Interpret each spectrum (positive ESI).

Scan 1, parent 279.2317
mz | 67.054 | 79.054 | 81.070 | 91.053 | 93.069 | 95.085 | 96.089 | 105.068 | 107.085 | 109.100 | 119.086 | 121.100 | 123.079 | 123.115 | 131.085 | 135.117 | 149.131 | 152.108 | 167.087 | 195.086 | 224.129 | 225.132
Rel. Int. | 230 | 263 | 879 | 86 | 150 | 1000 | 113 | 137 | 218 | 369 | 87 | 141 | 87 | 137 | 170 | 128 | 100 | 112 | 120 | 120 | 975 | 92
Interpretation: Composition C18H31O2+; not identified further. (p = 1.00). Elutes at 302 s.
Fragment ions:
- 67.054 = C5H7+
- 79.054 = C6H7+
- 81.070 = C6H9+
- 91.053 = C7H7+
- 93.069 = C7H9+
- 95.085 = C7H11+
- 107.085 = C8H11+
- 109.100 = C8H13+
- 119.086 = C9H11+
- 121.100 = C9H13+
- 131.085 = C10H11+
- 135.117 = C10H15+
- 149.131 = C11H17+

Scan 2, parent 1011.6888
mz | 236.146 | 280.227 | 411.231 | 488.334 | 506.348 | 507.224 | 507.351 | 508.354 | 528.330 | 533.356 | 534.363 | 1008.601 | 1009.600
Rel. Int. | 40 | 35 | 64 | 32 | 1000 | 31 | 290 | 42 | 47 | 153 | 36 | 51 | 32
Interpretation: Composition C58H95N2O12+; not identified further. (p = 0.92). Elutes at 295 s.
Fragment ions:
- 506.348 = C29H48NO6+

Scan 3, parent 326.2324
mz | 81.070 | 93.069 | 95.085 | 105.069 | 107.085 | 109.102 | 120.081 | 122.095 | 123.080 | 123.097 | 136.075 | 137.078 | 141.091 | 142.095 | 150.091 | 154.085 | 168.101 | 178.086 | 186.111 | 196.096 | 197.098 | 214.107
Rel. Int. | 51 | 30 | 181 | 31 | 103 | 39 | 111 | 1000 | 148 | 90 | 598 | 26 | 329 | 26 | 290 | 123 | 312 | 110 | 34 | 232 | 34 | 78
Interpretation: Likely formula C18H31NO4 ([M+H]+, ion C18H32NO4+). (p = 0.94). Elutes at 318 s.
Fragment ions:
- 81.070 = C6H9+
- 95.085 = C7H11+
- 107.085 = C8H11+
- 120.081 = C8H10N+
- 122.095 = C8H12N+
- 123.080 = C8H11O+
- 136.075 = C8H10NO+
- 141.091 = C8H13O2+
- 150.091 = C9H12NO+
- 154.085 = C8H12NO2+
- 168.101 = C9H14NO2+
- 178.086 = C10H12NO2+
- 196.096 = C10H14NO3+
- 214.107 = C10H16NO4+

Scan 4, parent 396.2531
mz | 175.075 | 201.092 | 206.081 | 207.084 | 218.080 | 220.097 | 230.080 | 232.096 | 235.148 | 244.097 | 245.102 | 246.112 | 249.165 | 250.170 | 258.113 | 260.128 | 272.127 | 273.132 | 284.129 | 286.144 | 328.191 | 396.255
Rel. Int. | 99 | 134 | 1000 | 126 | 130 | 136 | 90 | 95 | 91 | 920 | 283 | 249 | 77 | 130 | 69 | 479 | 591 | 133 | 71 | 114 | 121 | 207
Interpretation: Likely formula C25H33NO3 ([M+H]+, ion C25H34NO3+). (p = 0.96). Elutes at 327 s.
Fragment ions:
- 175.075 = C11H11O2+
- 206.081 = C11H12NO3+
- 218.080 = C12H12NO3+
- 220.097 = C12H14NO3+
- 230.080 = C13H12NO3+
- 232.096 = C13H14NO3+
- 235.148 = C18H19+
- 244.097 = C14H14NO3+
- 246.112 = C14H16NO3+
- 250.170 = C19H22+•
- 258.113 = C15H16NO3+
- 260.128 = C15H18NO3+
- 272.127 = C16H18NO3+
- 328.191 = C20H26NO3+
- 396.255 = C25H34NO3+ (precursor)

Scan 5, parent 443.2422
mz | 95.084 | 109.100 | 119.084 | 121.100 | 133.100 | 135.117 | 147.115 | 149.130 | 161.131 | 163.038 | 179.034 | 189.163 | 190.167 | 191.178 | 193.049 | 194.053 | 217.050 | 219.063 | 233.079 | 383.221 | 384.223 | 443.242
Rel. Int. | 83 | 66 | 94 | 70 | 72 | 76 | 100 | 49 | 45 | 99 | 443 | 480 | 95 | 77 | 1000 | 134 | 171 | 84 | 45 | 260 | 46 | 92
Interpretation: Composition C26H35O6+; not identified further. (p = 0.99). Elutes at 306 s.
Fragment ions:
- 109.100 = C8H13+
- 119.084 = C9H11+
- 121.100 = C9H13+
- 133.100 = C10H13+
- 135.117 = C10H15+
- 161.131 = C12H17+
- 163.038 = C9H7O3+
- 179.034 = C9H7O4+
- 189.163 = C14H21+
- 191.178 = C14H23+
- 193.049 = C10H9O4+
- 217.050 = C12H9O4+
- 219.063 = C12H11O4+
- 233.079 = C13H13O4+
- 383.221 = C24H31O4+
- 443.242 = C26H35O6+ (precursor)

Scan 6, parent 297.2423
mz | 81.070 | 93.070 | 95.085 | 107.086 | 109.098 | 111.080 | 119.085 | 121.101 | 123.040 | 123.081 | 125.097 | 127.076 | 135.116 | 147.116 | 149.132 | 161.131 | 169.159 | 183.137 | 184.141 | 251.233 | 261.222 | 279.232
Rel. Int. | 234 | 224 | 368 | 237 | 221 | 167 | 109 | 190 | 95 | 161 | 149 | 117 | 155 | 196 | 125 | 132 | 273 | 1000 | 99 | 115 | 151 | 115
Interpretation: Composition C18H33O3+; not identified further. (p = 1.00). Elutes at 323 s.
Fragment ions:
- 81.070 = C6H9+
- 93.070 = C7H9+
- 95.085 = C7H11+
- 107.086 = C8H11+
- 111.080 = C7H11O+
- 119.085 = C9H11+
- 121.101 = C9H13+
- 123.081 = C8H11O+
- 127.076 = C7H11O2+
- 135.116 = C10H15+
- 147.116 = C11H15+
- 149.132 = C11H17+
- 161.131 = C12H17+
- 169.159 = C11H21O+
- 183.137 = C11H19O2+
- 279.232 = C18H31O2+

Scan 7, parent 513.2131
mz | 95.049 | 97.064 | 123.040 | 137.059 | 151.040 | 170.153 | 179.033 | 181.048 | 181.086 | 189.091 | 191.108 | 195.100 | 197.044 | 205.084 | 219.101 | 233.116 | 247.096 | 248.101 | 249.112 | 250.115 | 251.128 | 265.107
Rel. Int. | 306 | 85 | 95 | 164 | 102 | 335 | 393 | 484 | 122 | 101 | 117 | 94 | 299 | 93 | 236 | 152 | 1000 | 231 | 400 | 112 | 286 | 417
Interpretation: Composition C28H33O9+; not identified further. (p = 0.99). Elutes at 303 s.
Possible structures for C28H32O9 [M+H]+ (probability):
- Bisvertinolone, CC=CC=CC(=O)C1=C(O)C2(C)C3C(C(=O)C=CC=CC)=C(O)C(C)=C(O)C3(C)OC2(O)C(C)(O)C1=O (0.29)
- something else (0.71)
Fragment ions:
- 95.049 = C6H7O+
- 97.064 = C6H9O+
- 137.059 = C8H9O2+
- 179.033 = C9H7O4+
- 181.048 = C9H9O4+
- 181.086 = C10H13O3+
- 195.100 = C11H15O3+
- 197.044 = C9H9O5+
- 219.101 = C13H15O3+
- 233.116 = C14H17O3+
- 247.096 = C14H15O4+
- 249.112 = C14H17O4+
- 251.128 = C14H19O4+
- 265.107 = C14H17O5+

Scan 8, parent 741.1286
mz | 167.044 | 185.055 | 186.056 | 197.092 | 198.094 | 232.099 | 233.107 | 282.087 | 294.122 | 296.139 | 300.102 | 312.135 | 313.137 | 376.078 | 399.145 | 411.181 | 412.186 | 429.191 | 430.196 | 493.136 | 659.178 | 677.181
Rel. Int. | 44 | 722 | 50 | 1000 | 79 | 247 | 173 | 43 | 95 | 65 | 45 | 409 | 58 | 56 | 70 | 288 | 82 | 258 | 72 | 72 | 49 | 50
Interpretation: Putatively Preussiadin A 130040 (C32H32N6O7S4, [M+H]+): CC(C)C12C(=O)N3C4Nc5ccccc5C4(C45c6ccccc6NC4N4C(=O)C6(CO)N(C)C(=O)C4(C5O)S6=S)C(O)C3(C(=O)N1C)S2=S The spectrum does not separate it from Leptosin C (CC(C)C12SSC3(C(=O)N1C)C(O)C1(C45c6ccccc6NC4N4C(=O)C6(CO)SSC4(C(=O)N6C)C5O)c4ccccc4NC1N3C2=O). Elutes at 302 s.

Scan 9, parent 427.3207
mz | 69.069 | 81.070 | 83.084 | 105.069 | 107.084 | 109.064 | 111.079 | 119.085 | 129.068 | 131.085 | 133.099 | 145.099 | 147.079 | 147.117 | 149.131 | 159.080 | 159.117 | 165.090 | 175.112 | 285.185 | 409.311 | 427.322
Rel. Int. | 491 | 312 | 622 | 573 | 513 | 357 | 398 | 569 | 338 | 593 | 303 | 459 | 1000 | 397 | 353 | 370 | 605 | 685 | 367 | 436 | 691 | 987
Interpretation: Composition C28H43O3+; not identified further. (p = 1.00). Elutes at 336 s.
Fragment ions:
- 69.069 = C5H9+
- 81.070 = C6H9+
- 83.084 = C6H11+
- 105.069 = C8H9+
- 109.064 = C7H9O+
- 111.079 = C7H11O+
- 119.085 = C9H11+
- 131.085 = C10H11+
- 147.079 = C10H11O+
- 147.117 = C11H15+
- 149.131 = C11H17+
- 159.080 = C11H11O+
- 159.117 = C12H15+
- 165.090 = C10H13O2+
- 175.112 = C12H15O+
- 285.185 = C19H25O2+
- 427.322 = C28H43O3+ (precursor)

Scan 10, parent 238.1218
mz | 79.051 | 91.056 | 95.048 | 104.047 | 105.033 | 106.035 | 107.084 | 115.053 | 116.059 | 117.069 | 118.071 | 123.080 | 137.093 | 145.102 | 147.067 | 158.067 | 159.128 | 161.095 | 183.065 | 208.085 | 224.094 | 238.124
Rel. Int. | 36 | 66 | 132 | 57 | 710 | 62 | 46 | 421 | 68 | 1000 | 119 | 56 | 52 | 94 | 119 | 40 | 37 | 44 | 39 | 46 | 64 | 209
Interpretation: Composition C16H16NO+; not identified further. May be an in-source fragment. (p = 0.94). Elutes at 299 s.
Fragment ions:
- 105.033 = C7H5O+
- 115.053 = C9H7+
- 117.069 = C9H9+
- 123.080 = C8H11O+
- 147.067 = C9H9NO+•
- 161.095 = C11H13O+
- 238.124 = C16H16NO+ (precursor)

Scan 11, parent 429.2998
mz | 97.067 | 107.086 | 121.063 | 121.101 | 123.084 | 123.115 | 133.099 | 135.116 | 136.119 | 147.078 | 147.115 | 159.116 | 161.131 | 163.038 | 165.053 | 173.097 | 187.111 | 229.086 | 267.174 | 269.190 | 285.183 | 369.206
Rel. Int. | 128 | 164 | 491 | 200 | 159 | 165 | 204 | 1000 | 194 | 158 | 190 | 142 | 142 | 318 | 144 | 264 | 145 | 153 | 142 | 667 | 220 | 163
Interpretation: Composition C27H41O4+; not identified further. (p = 0.96). Elutes at 323 s.
Fragment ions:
- 107.086 = C8H11+
- 121.101 = C9H13+
- 123.115 = C9H15+
- 135.116 = C10H15+
- 147.115 = C11H15+
- 159.116 = C12H15+
- 163.038 = C9H7O3+
- 165.053 = C9H9O3+
- 187.111 = C13H15O+
- 229.086 = C14H13O3+
- 267.174 = C19H23O+
- 269.190 = C19H25O+
- 285.183 = C19H25O2+

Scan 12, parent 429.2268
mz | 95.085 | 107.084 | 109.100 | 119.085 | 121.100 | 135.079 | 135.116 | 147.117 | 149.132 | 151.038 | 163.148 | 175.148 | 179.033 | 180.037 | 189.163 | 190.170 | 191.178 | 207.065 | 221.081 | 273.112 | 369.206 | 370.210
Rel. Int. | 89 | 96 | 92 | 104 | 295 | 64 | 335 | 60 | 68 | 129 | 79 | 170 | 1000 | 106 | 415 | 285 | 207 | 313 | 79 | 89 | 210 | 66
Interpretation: C25H32O6, [M+H]+: CC(=O)OC1CCC2(C)C(CCC(C)C23Cc2c(O)cc4c(c2O3)COC4=O)C1(C)C or an isomer (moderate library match). (Isocoumarans). Elutes at 307 s.
Fragment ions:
- 95.085 = C7H11+
- 107.084 = C8H11+
- 109.100 = C8H13+
- 119.085 = C9H11+
- 121.100 = C9H13+
- 135.116 = C10H15+
- 147.117 = C11H15+
- 149.132 = C11H17+
- 151.038 = C8H7O3+
- 163.148 = C12H19+
- 175.148 = C13H19+
- 179.033 = C9H7O4+
- 189.163 = C14H21+
- 190.170 = C14H22+•
- 207.065 = C11H11O4+
- 221.081 = C12H13O4+
- 273.112 = C16H17O4+
- 369.206 = C23H29O4+

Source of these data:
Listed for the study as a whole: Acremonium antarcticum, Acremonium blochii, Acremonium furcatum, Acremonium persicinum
MS platform: impact HD
Study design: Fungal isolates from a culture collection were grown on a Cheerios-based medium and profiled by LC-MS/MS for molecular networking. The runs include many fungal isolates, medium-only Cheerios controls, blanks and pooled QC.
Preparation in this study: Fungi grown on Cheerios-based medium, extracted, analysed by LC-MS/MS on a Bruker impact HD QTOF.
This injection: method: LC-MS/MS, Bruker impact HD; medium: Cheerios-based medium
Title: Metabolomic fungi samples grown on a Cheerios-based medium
